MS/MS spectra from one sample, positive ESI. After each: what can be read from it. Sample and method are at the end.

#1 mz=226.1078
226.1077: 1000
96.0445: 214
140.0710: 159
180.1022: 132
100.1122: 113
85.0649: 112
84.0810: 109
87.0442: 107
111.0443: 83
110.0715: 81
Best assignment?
Ion C11H16NO4+, likely [M+H]+ of C11H15NO4; structure open. Estimated probability 0.82. Retention time: 0.3 min.
Annotated peaks: 84.0810 C5H10N+ loss of C6H6O4; 85.0649 C5H9O+ loss of C6H7NO3; 87.0442 C4H7O2+ loss of C7H9NO2; 96.0445 C5H6NO+ loss of C6H10O3; 111.0443 C6H7O2+ loss of C5H9NO2; 140.0710 C7H10NO2+ loss of C4H6O2; 180.1022 C10H14NO2+ loss of CH2O2; 226.1077 C11H16NO4+ precursor

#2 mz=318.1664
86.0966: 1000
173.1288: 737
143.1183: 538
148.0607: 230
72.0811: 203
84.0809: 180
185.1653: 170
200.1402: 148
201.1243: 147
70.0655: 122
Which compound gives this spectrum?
Ion C13H24N3O6+, likely [M+H]+ of C13H23N3O6; structure open. Estimated probability 0.98. Retention time: 0.5 min.
Annotated peaks: 70.0655 C4H8N+; 72.0811 C4H10N+; 84.0809 C5H10N+; 86.0966 C5H12N+; 143.1183 C7H15N2O+ loss of C6H9NO5; 148.0607 C5H10NO4+ loss of C8H14N2O2; 173.1288 C8H17N2O2+ loss of C5H7NO4; 185.1653 C10H21N2O+ loss of C3H3NO5; 200.1402 C9H18N3O2+ loss of C4H6O4; 201.1243 C9H17N2O3+ loss of C4H7NO3

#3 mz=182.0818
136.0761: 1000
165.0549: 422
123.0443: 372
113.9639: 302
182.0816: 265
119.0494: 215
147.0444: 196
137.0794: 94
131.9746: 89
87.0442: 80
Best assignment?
Tentative: Tyrosine (C9H11NO3, [M+H]+), NC(Cc1ccc(O)cc1)C(=O)O, or a close isomer. Retention time: 0.3 min.
Annotated peaks: 119.0494 C8H7O+ loss of CH5NO2; 123.0443 C7H7O2+ loss of C2H5NO; 136.0761 C8H10NO+ loss of CH2O2; 147.0444 C9H7O2+ loss of H2O + NH3; 165.0549 C9H9O3+ loss of NH3; 182.0816 C9H12NO3+ precursor

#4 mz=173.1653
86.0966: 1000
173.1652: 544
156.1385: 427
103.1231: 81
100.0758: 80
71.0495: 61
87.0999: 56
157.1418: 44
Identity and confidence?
Ion C9H21N2O+, likely [M+H]+ of C9H20N2O; structure open. Likely class: Carboximidic acids and derivatives. Estimated probability 0.99. Retention time: 0.5 min.
Chance of each structure for C9H20N2O [M+H]+: 0.11 N-(5-aminopentyl)butanamide, CCCC(=O)NCCCCCN (in silico); 0.05 N-(5-aminopentyl)-2-methylpropanamide, CC(C)C(=O)NCCCCCN; 0.84 other
Annotated peaks: 71.0495 C4H7O+ loss of C5H14N2; 86.0966 C5H12N+ loss of C4H9NO; 100.0758 C5H10NO+ loss of C4H11N; 103.1231 C5H15N2+ loss of C4H6O; 156.1385 C9H18NO+ loss of NH3; 173.1652 C9H21N2O+ precursor

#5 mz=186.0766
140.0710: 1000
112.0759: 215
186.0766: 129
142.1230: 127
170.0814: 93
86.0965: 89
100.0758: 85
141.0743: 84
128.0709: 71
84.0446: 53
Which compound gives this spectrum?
Composition C8H12NO4+; not identified further. Estimated probability 1.00. Retention time: 0.4 min.
Chance of each structure for C8H11NO4 [M+H]+: 0.23 1-(2-oxopropanoyl)pyrrolidine-2-carboxylic acid, CC(=O)C(=O)N1CCCC1C(=O)O; 0.77 other
Annotated peaks: 84.0446 C4H6NO+ loss of C4H6O3; 86.0965 C5H12N+ loss of C3O4; 100.0758 C5H10NO+ loss of C3H2O3; 112.0759 C6H10NO+ loss of C2H2O3; 128.0709 C6H10NO2+ loss of C2H2O2; 140.0710 C7H10NO2+ loss of CH2O2; 186.0766 C8H12NO4+ precursor

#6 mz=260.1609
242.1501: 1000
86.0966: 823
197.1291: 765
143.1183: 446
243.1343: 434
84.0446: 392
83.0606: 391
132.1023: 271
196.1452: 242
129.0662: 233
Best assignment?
Ion C11H22N3O4+, likely [M+H]+ of C11H21N3O4; structure open. Estimated probability 0.99. Retention time: 0.5 min.
Chance of each structure for C11H21N3O4 [M+H]+: 0.10 Gln-Ile, CCC(C)C(NC(=O)C(N)CCC(N)=O)C(=O)O; 0.06 Gln-Leu, CC(C)CC(NC(=O)C(N)CCC(N)=O)C(=O)O; 0.84 other
Annotated peaks: 83.0606 C4H7N2+ loss of C7H15NO4; 84.0446 C4H6NO+ loss of C7H16N2O3; 86.0966 C5H12N+ loss of C6H10N2O4; 129.0662 C5H9N2O2+ loss of C6H13NO2; 132.1023 C6H14NO2+ loss of C5H8N2O2; 143.1183 C7H15N2O+ loss of C4H7NO3; 196.1452 C10H18N3O+ loss of CH2O2 + H2O; 197.1291 C10H17N2O2+ loss of CH5NO2; 242.1501 C11H20N3O3+ loss of H2O; 243.1343 C11H19N2O4+ loss of NH3

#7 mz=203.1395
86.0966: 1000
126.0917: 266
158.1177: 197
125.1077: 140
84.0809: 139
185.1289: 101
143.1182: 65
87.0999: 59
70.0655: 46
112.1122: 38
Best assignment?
Composition C9H19N2O3+; not identified further. Estimated probability 1.00. Retention time: 0.4 min.
Annotated peaks: 70.0655 C4H8N+ loss of C5H11NO3; 84.0809 C5H10N+ loss of C4H9NO3; 86.0966 C5H12N+ loss of C4H7NO3; 125.1077 C7H13N2+ loss of C2H6O3; 126.0917 C7H12NO+ loss of C2H7NO2; 143.1182 C7H15N2O+ loss of C2H4O2; 158.1177 C8H16NO2+ loss of CH3NO; 185.1289 C9H17N2O2+ loss of H2O

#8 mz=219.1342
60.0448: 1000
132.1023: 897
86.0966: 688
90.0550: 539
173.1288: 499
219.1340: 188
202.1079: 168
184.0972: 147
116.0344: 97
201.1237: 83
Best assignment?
C9H18N2O4, [M+H]+: Serylleucine or an isomer (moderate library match). CC(C)CC(NC(=O)C(N)CO)C(=O)O. Retention time: 0.5 min.
Annotated peaks: 60.0448 C2H6NO+ loss of C7H13NO3; 86.0966 C5H12N+ loss of C4H7NO4; 90.0550 C3H8NO2+ loss of C6H11NO2; 132.1023 C6H14NO2+ loss of C3H5NO2; 173.1288 C8H17N2O2+ loss of CH2O2; 184.0972 C9H14NO3+ loss of H2O + NH3; 201.1237 C9H17N2O3+ loss of H2O; 202.1079 C9H16NO4+ loss of NH3; 219.1340 C9H19N2O4+ precursor

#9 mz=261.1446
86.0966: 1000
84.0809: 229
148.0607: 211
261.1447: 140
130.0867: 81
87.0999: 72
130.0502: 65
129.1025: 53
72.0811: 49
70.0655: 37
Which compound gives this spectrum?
C11H20N2O5, [M+H]+: Leu-Glu or an isomer (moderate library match). CC(C)CC(N)C(=O)NC(CCC(=O)O)C(=O)O. Retention time: 0.4 min.
Annotated peaks: 70.0655 C4H8N+ loss of C7H13NO5; 72.0811 C4H10N+ loss of C7H11NO5; 84.0809 C5H10N+ loss of C6H11NO5; 86.0966 C5H12N+ loss of C6H9NO5; 129.1025 C6H13N2O+ loss of C5H8O4; 130.0502 C5H8NO3+ loss of C6H13NO2; 130.0867 C6H12NO2+ loss of C5H9NO3; 148.0607 C5H10NO4+ loss of C6H11NO; 261.1447 C11H21N2O5+ precursor

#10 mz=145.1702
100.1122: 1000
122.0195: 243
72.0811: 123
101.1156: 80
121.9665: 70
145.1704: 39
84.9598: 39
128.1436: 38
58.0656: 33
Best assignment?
Ion C8H21N2+, likely [M+H]+ of C8H20N2; structure open. Estimated probability 0.96. Retention time: 0.1 min.
Annotated peaks: 72.0811 C4H10N+ loss of C4H11N; 100.1122 C6H14N+ loss of C2H7N; 145.1704 C8H21N2+ precursor

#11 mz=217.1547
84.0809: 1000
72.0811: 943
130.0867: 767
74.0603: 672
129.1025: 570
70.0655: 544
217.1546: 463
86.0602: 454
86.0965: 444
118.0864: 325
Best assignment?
Ion C10H21N2O3+, likely [M+H]+ of C10H20N2O3; structure open. Likely class: Carboxylic acids and derivatives. Estimated probability 0.93. Retention time: 0.4 min.
Annotated peaks: 70.0655 C4H8N+ loss of C6H13NO3; 72.0811 C4H10N+ loss of C6H11NO3; 74.0603 C3H8NO+ loss of C7H13NO2; 84.0809 C5H10N+ loss of C5H11NO3; 86.0602 C4H8NO+ loss of C6H13NO2; 86.0965 C5H12N+ loss of C5H9NO3; 118.0864 C5H12NO2+ loss of C5H9NO; 129.1025 C6H13N2O+ loss of C4H8O2; 130.0867 C6H12NO2+ loss of C4H9NO; 217.1546 C10H21N2O3+ precursor

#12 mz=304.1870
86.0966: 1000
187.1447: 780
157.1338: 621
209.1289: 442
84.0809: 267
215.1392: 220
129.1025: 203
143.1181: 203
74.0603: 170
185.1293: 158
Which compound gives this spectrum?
Ion C13H26N3O5+, likely [M+H]+ of C13H25N3O5; structure open. Estimated probability 0.96. Retention time: 0.6 min.
Chance of each structure for C13H25N3O5 [M+H]+: 0.23 Ile-Ala-Thr, CCC(C)C(N)C(=O)NC(C)C(=O)NC(C(=O)O)C(C)O; 0.06 Leu-Ala-Thr, CC(C)CC(N)C(=O)NC(C)C(=O)NC(C(=O)O)C(C)O; 0.71 other
Annotated peaks: 74.0603 C3H8NO+; 84.0809 C5H10N+; 86.0966 C5H12N+; 129.1025 C6H13N2O+ loss of C7H13NO4; 143.1181 C7H15N2O+ loss of C6H11NO4; 157.1338 C8H17N2O+ loss of C5H9NO4; 185.1293 C9H17N2O2+ loss of C4H9NO3; 187.1447 C9H19N2O2+ loss of C4H7NO3; 209.1289 C11H17N2O2+ loss of C2H9NO3; 215.1392 C10H19N2O3+ loss of C3H7NO2

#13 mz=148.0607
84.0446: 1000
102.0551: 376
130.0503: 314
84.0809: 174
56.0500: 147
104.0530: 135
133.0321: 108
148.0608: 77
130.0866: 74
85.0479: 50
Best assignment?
C5H9NO4, seen as [M+H]+; assigned to glutamic acid, NC(CCC(=O)O)C(=O)O. Estimated probability 0.99. Retention time: 0.3 min.
Chance of each structure for C5H9NO4 [M+H]+: 0.99 glutamic acid, NC(CCC(=O)O)C(=O)O; 0.01 other
Annotated peaks: 56.0500 C3H6N+ loss of C2H4O4; 84.0446 C4H6NO+ loss of CH2O2 + H2O; 102.0551 C4H8NO2+ loss of CH2O2; 130.0503 C5H8NO3+ loss of H2O; 148.0608 C5H10NO4+ precursor

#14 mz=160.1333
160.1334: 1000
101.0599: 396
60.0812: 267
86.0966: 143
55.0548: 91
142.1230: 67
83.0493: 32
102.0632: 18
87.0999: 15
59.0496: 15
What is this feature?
Composition C8H18NO2+; not identified further. Estimated probability 1.00. Retention time: 0.3 min.
Annotated peaks: 55.0548 C4H7+ loss of C4H11NO2; 60.0812 C3H10N+ loss of C5H8O2; 83.0493 C5H7O+ loss of C3H11NO; 86.0966 C5H12N+ loss of C3H6O2; 101.0599 C5H9O2+ loss of C3H9N; 142.1230 C8H16NO+ loss of H2O; 160.1334 C8H18NO2+ precursor

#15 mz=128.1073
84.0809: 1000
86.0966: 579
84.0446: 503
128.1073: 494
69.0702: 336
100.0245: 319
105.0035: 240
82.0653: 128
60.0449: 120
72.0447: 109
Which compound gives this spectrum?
Composition C7H14NO+; not identified further. Estimated probability 0.97. Retention time: 0.3 min.
Annotated peaks: 60.0449 C2H6NO+ loss of C5H8; 69.0702 C5H9+ loss of C2H5NO; 72.0447 C3H6NO+ loss of C4H8; 82.0653 C5H8N+ loss of C2H6O; 84.0446 C4H6NO+ loss of C3H8; 84.0809 C5H10N+ loss of C2H4O; 86.0966 C5H12N+ loss of C2H2O; 128.1073 C7H14NO+ precursor

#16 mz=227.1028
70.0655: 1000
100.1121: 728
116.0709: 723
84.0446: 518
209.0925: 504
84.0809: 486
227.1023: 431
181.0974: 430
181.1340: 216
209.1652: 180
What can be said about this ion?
Ion C10H15N2O4+, likely [M+H]+ of C10H14N2O4; structure open. Estimated probability 0.90. Retention time: 0.5 min.
Chance of each structure for C10H14N2O4 [M+H]+: 0.10 Cyclo(Pro-Glu), O=C(O)CCC1NC(=O)C2CCCN2C1=O; 0.90 other
Annotated peaks: 70.0655 C4H8N+ loss of C6H7NO4; 84.0446 C4H6NO+ loss of C6H9NO3; 84.0809 C5H10N+ loss of C5H5NO4; 116.0709 C5H10NO2+ loss of C5H5NO2; 181.0974 C9H13N2O2+ loss of CH2O2; 209.0925 C10H13N2O3+ loss of H2O; 227.1023 C10H15N2O4+ precursor

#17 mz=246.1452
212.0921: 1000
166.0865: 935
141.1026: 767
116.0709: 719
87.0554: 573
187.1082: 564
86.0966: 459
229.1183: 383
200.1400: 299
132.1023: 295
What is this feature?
Level 3: related to the [M+H]+ ion of aspartylleucine, CC(C)CC(NC(=O)C(N)CC(=O)O)C(=O)O, with +HN -O (-0.9840 Da). 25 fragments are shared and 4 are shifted. Ion C10H20N3O4+, neutral C10H19N3O4. Treat the relationship as a lead only. Retention time: 0.5 min.
Annotated peaks: 86.0966 C5H12N+ loss of C5H8N2O4; 87.0554 C3H7N2O+ loss of C7H13NO3; 116.0709 C5H10NO2+ loss of C5H10N2O2; 132.1023 C6H14NO2+ loss of C4H6N2O2; 141.1026 C7H13N2O+ loss of C3H7NO3; 166.0865 C9H12NO2+ loss of CH8N2O2; 187.1082 C8H15N2O3+ loss of C2H5NO; 200.1400 C9H18N3O2+ loss of CH2O2; 229.1183 C10H17N2O4+ loss of NH3

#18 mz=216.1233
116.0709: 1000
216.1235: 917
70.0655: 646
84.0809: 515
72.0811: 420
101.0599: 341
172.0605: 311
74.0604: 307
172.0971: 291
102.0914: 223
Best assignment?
Ion C10H18NO4+, likely [M+H]+ of C10H17NO4; structure open. Likely class: Carboxylic acids and derivatives. Estimated probability 0.94. Retention time: 0.3 min.
Chance of each structure for C10H17NO4 [M+H]+: 0.10 CC(O)C(C)C(=O)N1CCCC1C(=O)O (in silico); 0.09 1-(2-hydroxy-3-methylbutanoyl)pyrrolidine-2-carboxylic acid, CC(C)C(O)C(=O)N1CCCC1C(=O)O; 0.81 other
Annotated peaks: 70.0655 C4H8N+ loss of C6H10O4; 72.0811 C4H10N+ loss of C6H8O4; 74.0604 C3H8NO+ loss of C7H10O3; 84.0809 C5H10N+ loss of C5H8O4; 101.0599 C5H9O2+ loss of C5H9NO2; 102.0914 C5H12NO+ loss of C5H6O3; 116.0709 C5H10NO2+ loss of C5H8O2; 172.0605 C7H10NO4+ loss of C3H8; 172.0971 C8H14NO3+ loss of C2H4O; 216.1235 C10H18NO4+ precursor

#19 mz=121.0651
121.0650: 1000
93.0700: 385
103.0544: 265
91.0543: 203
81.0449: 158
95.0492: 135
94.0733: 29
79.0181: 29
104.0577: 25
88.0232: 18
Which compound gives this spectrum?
Composition C8H9O+; not identified further. Estimated probability 1.00. Retention time: 0.4 min.
Annotated peaks: 79.0181 C5H3O+ loss of C3H6; 91.0543 C7H7+ loss of CH2O; 93.0700 C7H9+ loss of CO; 95.0492 C6H7O+ loss of C2H2; 103.0544 C8H7+ loss of H2O; 121.0650 C8H9O+ precursor

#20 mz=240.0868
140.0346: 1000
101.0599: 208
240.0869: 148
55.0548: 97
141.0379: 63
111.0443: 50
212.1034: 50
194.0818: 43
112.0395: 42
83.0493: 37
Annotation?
Ion C11H14NO5+, likely [M+H]+ of C11H13NO5; structure open. Estimated probability 0.97. Retention time: 0.4 min.
Annotated peaks: 55.0548 C4H7+ loss of C7H7NO5; 101.0599 C5H9O2+ loss of C6H5NO3; 111.0443 C6H7O2+ loss of C5H7NO3; 112.0395 C5H6NO2+ loss of C6H8O3; 140.0346 C6H6NO3+ loss of C5H8O2; 194.0818 C10H12NO3+ loss of CH2O2; 240.0869 C11H14NO5+ precursor

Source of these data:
Organism: Homo sapiens
Acquired on: Q Exactive
Preparation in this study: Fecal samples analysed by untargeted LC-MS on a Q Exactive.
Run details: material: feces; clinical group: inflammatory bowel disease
Title: IBD Stool Samples Metabolomics
Tags: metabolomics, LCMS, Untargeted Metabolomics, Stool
